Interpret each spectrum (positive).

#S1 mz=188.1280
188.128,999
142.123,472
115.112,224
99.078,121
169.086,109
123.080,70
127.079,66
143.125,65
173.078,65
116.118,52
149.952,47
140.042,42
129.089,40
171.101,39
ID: Likely formula C9H17NO3 ([M+H]+, ion C9H18NO3+). Estimated probability 0.93. Retention time: 110 s.
Peaks:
- 115.112 = C7H15O+
- 123.080 = C8H11O+
- 142.123 = C8H16NO+
- 171.101 = C9H15O3+
- 188.128 = precursor

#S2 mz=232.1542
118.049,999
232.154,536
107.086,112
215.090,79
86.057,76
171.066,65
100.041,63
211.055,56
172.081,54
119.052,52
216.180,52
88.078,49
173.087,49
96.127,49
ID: Composition C11H22NO4+; not identified further. Estimated probability 0.93. Retention time: 123 s.
Peaks:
- 107.086 = C8H11+
- 118.049 = C4H8NO3+
- 232.154 = precursor

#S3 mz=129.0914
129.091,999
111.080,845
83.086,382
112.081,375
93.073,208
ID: Likely formula C7H12O2 ([M+H]+, ion C7H13O2+). Estimated probability 0.93. Retention time: 132 s.
Possible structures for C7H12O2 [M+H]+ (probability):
- 15% 5-propyloxolan-2-one, CCCC1CCC(=O)O1
- 3% 3-Methyl-2-hexenoic acid, CCCC(C)=CC(=O)O
- 3% CC1CCC(=O)OC1C
- 79% none of these
Peaks:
- 83.086 = C6H11+
- 111.080 = C7H11O+
- 129.091 = precursor

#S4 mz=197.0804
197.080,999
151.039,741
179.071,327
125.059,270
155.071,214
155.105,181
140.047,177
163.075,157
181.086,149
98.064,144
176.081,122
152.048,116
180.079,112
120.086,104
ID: Composition C10H13O4+; not identified further. Estimated probability 0.93. Retention time: 136 s.
Peaks:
- 125.059 = C7H9O2+
- 140.047 = C7H8O3+•
- 151.039 = C8H7O3+
- 152.048 = C8H8O3+•
- 155.071 = C8H11O3+
- 179.071 = C10H11O3+
- 197.080 = precursor

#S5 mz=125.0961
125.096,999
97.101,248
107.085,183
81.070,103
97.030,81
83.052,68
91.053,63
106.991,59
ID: Composition C8H13O+; not identified further. Estimated probability 1.00. Retention time: 163 s.
Peaks:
- 81.070 = C6H9+
- 97.101 = C7H13+
- 107.085 = C8H11+
- 125.096 = precursor

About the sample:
Organism: Homo sapiens
Acquired on: maXis
Preparation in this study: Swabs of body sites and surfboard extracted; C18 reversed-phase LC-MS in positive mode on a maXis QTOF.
Sample metadata: material: surfboard surface swab; method: C18 reversed phase, positive mode, maXis
Title: Surferbiome Ireland
Repository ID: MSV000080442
